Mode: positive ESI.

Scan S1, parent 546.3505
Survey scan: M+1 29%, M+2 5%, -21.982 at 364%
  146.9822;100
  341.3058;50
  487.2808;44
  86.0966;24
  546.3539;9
Ion formula C26H54NNaO7P+; adduct and structure open. Likely class: Glycerophospholipids. Estimated probability 1.00. RT 229 s. CE 27.5.
Peaks: 546.3539 C26H54NNaO7P+ (precursor); 487.2808 C23H45NaO7P+ (C3H9N lost); 341.3058 C21H41O3+; 146.9822 C2H5NaO4P+; 86.0966 C5H12N+

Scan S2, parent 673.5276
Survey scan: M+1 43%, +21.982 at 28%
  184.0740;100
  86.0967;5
Likely formula C37H73N2O6P ([M+H]+, ion C37H74N2O6P+). Likely class: Sphingolipids. Estimated probability 0.99. RT 356 s. CE 27.5.
Peaks: 184.0740 C5H15NO4P+; 86.0967 C5H12N+

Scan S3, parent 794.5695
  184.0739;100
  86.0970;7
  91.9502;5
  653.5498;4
Likely formula C45H80NO8P ([M+H]+, ion C45H81NO8P+). Likely class: Glycerophospholipids. Estimated probability 0.96. RT 687 s. CE 27.5.
Peaks: 184.0739 C5H15NO4P+; 86.0970 C5H12N+

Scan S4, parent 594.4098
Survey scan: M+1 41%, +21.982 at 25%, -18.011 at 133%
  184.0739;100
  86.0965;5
Likely formula C30H60NO8P ([M+H]+, ion C30H61NO8P+). Likely class: Glycerophospholipids. Estimated probability 0.93. RT 256 s. CE 27.5.
Peaks: 184.0739 C5H15NO4P+; 86.0965 C5H12N+

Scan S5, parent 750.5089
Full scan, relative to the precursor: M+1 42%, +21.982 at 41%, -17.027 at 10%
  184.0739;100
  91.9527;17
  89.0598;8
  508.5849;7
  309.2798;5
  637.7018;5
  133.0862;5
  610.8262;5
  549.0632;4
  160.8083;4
phosphatidylcholine; PC 34:6; C42H72NO8P; [M+H]+. RT 347 s. CE 27.5.
Peaks: 309.2798 C20H37O2+; 184.0739 C5H15NO4P+

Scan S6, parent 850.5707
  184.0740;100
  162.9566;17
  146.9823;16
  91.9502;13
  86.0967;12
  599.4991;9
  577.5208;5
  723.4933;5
[M+K]+ of PC 38:3, C46H86NO8P. Another ion of the same compound would help confirm this. Estimated probability 0.91. RT 732 s. CE 27.5.
Peaks: 723.4933 C43H73KO4P+ (C3H13NO4 lost); 577.5208 C37H69O4+; 162.9566 C2H5KO4P+; 86.0967 C5H12N+

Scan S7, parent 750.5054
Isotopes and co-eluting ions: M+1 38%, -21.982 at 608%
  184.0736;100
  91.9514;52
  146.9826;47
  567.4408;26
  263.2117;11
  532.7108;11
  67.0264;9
Ion formula C40H74NNaO8P+; adduct and structure open. Likely class: Glycerophospholipids. Another ion of the same compound would help confirm this. Estimated probability 0.97. RT 406 s. CE 27.5.
Peaks: 146.9826 C2H5NaO4P+

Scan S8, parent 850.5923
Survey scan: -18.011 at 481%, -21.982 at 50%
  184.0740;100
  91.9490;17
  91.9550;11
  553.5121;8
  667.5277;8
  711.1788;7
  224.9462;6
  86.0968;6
Not annotated. RT 476 s. CE 27.5.

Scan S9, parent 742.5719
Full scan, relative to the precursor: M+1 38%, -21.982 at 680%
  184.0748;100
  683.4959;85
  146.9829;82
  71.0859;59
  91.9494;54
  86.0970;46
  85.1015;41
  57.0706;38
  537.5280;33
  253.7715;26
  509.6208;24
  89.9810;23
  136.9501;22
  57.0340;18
Ion formula C40H82NNaO7P+; adduct and structure open. Likely class: Glycerophospholipids. Estimated probability 0.94. RT 742 s. CE 27.5.
Peaks: 537.5280 C35H69O3+; 146.9829 C2H5NaO4P+; 86.0970 C5H12N+; 85.1015 C6H13+; 71.0859 C5H11+; 57.0706 C4H9+; 57.0340 C3H5O+

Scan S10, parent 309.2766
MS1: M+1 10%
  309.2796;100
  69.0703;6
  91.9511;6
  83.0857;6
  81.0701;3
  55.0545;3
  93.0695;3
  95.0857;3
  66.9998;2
Ion formula C20H37O2+; adduct and structure open. Estimated probability 0.98. RT 217 s. CE 27.5.
Peaks: 309.2796 C20H37O2+ (precursor); 95.0857 C7H11+; 93.0695 C7H9+; 83.0857 C6H11+; 81.0701 C6H9+; 69.0703 C5H9+; 55.0545 C4H7+
Candidates for C20H36O2 [M+H]+, with the chance of each: 1-oxacyclohenicos-11-en-2-one, O=C1CCCCCCCCC=CCCCCCCCCCO1 12%; other 88%

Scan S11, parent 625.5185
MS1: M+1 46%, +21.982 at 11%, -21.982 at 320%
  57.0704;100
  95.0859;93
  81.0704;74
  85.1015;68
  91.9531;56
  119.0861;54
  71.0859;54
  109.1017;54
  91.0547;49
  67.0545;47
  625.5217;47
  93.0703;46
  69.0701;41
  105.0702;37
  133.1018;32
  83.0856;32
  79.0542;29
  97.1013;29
Ion formula C39H70NaO4+; adduct and structure open. Another ion of the same compound would help confirm this. Estimated probability 0.94. RT 601 s. CE 27.5.
Peaks: 625.5217 C39H70NaO4+ (precursor); 133.1018 C10H13+; 119.0861 C9H11+; 109.1017 C8H13+; 105.0702 C8H9+; 97.1013 C7H13+; 95.0859 C7H11+; 93.0703 C7H9+; 91.0547 C7H7+; 85.1015 C6H13+; 83.0856 C6H11+; 81.0704 C6H9+; 79.0542 C6H7+; 71.0859 C5H11+; 69.0701 C5H9+; 67.0545 C5H7+; 57.0704 C4H9+

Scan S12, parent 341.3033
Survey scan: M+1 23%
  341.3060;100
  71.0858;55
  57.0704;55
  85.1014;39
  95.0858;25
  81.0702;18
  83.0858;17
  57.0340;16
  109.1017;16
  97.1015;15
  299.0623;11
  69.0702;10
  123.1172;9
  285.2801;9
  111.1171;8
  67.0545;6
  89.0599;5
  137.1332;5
Ion formula C21H41O3+; adduct and structure open. Likely class: Glycerolipids. Estimated probability 1.00. RT 235 s. CE 27.5.
Peaks: 341.3060 C21H41O3+ (precursor); 285.2801 C18H37O2+ (C3H4O lost); 137.1332 C10H17+; 123.1172 C9H15+; 111.1171 C8H15+; 109.1017 C8H13+; 97.1015 C7H13+; 95.0858 C7H11+; 85.1014 C6H13+; 83.0858 C6H11+; 81.0702 C6H9+; 71.0858 C5H11+; 69.0702 C5H9+; 67.0545 C5H7+; 57.0704 C4H9+; 57.0340 C3H5O+

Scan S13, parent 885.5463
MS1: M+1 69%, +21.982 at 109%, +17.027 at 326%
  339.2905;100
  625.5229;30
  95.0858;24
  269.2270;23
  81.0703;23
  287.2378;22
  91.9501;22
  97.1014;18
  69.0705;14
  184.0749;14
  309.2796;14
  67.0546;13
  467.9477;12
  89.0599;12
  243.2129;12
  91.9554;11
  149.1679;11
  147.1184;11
Likely formula C47H81O13P ([M+H]+, ion C47H82O13P+). Likely class: Glycerophospholipids. Estimated probability 1.00. RT 482 s. CE 27.5.
Peaks: 339.2905 C21H39O3+; 309.2796 C20H37O2+; 287.2378 C20H31O+; 269.2270 C20H29+; 243.2129 C18H27+; 184.0749 C9H12O4+•; 147.1184 C11H15+; 97.1014 C7H13+; 95.0858 C7H11+; 81.0703 C6H9+; 69.0705 C5H9+; 67.0546 C5H7+

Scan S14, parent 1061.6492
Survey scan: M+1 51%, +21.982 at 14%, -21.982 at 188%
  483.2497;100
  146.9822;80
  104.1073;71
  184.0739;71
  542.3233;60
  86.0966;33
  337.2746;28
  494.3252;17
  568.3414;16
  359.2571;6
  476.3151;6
Ion formula C52H100N2NaO14P2+; adduct and structure open. Likely class: Glycerophospholipids. Estimated probability 0.90. RT 150 s. CE 27.5.
Peaks: 146.9822 C2H5NaO4P+; 104.1073 C5H14NO+; 86.0966 C5H12N+

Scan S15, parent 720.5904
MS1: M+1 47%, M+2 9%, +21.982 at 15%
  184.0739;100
Ion formula C40H83NO7P+; adduct and structure open. Likely class: Glycerophospholipids. Estimated probability 1.00. RT 741 s. CE 27.5.
Peaks: 184.0739 C5H15NO4P+

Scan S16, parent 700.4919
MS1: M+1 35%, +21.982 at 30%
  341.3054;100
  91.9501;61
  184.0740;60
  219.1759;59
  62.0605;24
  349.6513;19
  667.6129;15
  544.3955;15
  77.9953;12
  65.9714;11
[M+H]+ of PC 30:3, C38H70NO8P (rule-based lipid annotation). Sum composition; the individual chains are not resolved. RT 329 s. CE 27.5.
Peaks: 544.3955 C26H59NO8P+ (C12H12 lost); 341.3054 C21H41O3+; 219.1759 C15H23O+; 184.0740 C5H15NO4P+; 62.0605 C2H8NO+

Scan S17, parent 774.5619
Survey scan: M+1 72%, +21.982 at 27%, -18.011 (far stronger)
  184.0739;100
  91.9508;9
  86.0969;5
Ion formula C42H81NO9P+; adduct and structure open. Likely class: Glycerophospholipids. Estimated probability 0.95. RT 455 s. CE 27.5.
Peaks: 184.0739 C5H15NO4P+; 86.0969 C5H12N+

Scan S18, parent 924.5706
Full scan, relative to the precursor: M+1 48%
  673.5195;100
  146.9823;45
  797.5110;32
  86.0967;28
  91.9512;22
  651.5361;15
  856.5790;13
No annotation. RT 622 s. CE 27.5.

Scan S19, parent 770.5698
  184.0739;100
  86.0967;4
Ion formula probably C43H81NO8P+. RT 742 s. CE 27.5.
Peaks: 184.0739 C5H15NO4P+; 86.0967 C5H12N+

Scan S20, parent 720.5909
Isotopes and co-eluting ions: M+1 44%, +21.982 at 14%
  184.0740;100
Ion formula C40H83NO7P+; adduct and structure open. Likely class: Glycerophospholipids. Estimated probability 1.00. RT 718 s. CE 27.5.
Peaks: 184.0740 C5H15NO4P+

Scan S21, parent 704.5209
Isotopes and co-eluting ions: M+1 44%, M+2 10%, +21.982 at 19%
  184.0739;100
Likely formula C38H74NO8P ([M+H]+, ion C38H75NO8P+). Likely class: Glycerophospholipids. Estimated probability 1.00. RT 430 s. CE 27.5.
Peaks: 184.0739 C5H15NO4P+

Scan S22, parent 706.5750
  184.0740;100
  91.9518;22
ether phosphatidylcholine; PC O-31:0; C39H80NO7P; [M+H]+. RT 651 s. CE 27.5.
Peaks: 184.0740 C5H15NO4P+

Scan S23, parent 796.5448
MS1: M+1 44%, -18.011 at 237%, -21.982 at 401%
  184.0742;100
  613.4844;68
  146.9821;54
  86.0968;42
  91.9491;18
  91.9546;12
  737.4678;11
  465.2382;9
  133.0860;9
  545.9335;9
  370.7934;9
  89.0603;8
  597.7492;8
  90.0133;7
Ion formula C42H80NNaO9P+; adduct and structure open. Likely class: Glycerophospholipids. Another ion of the same compound would help confirm this. Estimated probability 0.91. RT 439 s. CE 27.5.
Peaks: 465.2382 C23H39NaO6P+; 146.9821 C2H5NaO4P+; 86.0968 C5H12N+

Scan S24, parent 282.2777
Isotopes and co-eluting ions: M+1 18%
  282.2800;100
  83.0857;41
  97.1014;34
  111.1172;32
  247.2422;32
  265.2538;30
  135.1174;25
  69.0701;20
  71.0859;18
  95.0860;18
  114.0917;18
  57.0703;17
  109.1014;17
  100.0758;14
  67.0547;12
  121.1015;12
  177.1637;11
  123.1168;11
Level 3: C18H35NO | [M+H]+ | FA 18:1 amide or isomer. RT 254 s. CE 27.5.
Peaks: 282.2800 C18H36NO+ (precursor); 265.2538 C18H33O+ (NH3 lost); 247.2422 C18H31+ (H2O + NH3 lost); 135.1174 C10H15+ (C8H21NO lost); 123.1168 C9H15+ (C9H21NO lost); 121.1015 C9H13+ (C9H23NO lost); 114.0917 C6H12NO+ (C12H24 lost); 111.1172 C8H15+ (C10H21NO lost); 109.1014 C8H13+ (C10H23NO lost); 100.0758 C5H10NO+ (C13H26 lost); 97.1014 C7H13+ (C11H23NO lost); 95.0860 C7H11+ (C11H25NO lost); 83.0857 C6H11+ (C12H25NO lost); 71.0859 C5H11+; 69.0701 C5H9+; 67.0547 C5H7+; 57.0703 C4H9+

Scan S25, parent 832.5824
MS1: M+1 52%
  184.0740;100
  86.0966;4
Ion formula C48H83NO8P+; adduct and structure open. Likely class: Glycerophospholipids. Estimated probability 0.90. RT 528 s. CE 27.5.
Peaks: 184.0740 C5H15NO4P+; 86.0966 C5H12N+

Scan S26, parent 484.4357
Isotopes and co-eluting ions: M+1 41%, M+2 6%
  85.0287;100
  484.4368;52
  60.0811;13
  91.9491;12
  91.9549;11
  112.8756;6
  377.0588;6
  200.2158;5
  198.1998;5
Ion formula C29H58NO4+; adduct and structure open. Likely class: Fatty Acyls. Estimated probability 1.00. RT 336 s. CE 27.5.
Peaks: 484.4368 C29H58NO4+ (precursor); 85.0287 C4H5O2+; 60.0811 C3H10N+

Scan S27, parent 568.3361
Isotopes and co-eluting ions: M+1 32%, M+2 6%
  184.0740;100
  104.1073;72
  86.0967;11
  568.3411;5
Ion formula C30H51NO7P+; adduct and structure open. Likely class: Glycerophospholipids. Estimated probability 1.00. RT 147 s. CE 27.5.
Peaks: 568.3411 C30H51NO7P+ (precursor); 184.0740 C5H15NO4P+; 104.1073 C5H14NO+; 86.0967 C5H12N+

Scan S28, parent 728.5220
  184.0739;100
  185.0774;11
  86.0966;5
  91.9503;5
Likely formula C40H74NO8P ([M+H]+, ion C40H75NO8P+). Likely class: Glycerophospholipids. Estimated probability 0.96. RT 448 s. CE 27.5.
Peaks: 184.0739 C5H15NO4P+; 86.0966 C5H12N+

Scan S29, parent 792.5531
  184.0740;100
Ion formula C43H80NNaO8P+; adduct and structure open. Another ion of the same compound would help confirm this. Estimated probability 0.96. RT 518 s. CE 27.5.

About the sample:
Mass spectrometer: Thermo Q Exactive Orbitrap
Run type: pooled QC
Sample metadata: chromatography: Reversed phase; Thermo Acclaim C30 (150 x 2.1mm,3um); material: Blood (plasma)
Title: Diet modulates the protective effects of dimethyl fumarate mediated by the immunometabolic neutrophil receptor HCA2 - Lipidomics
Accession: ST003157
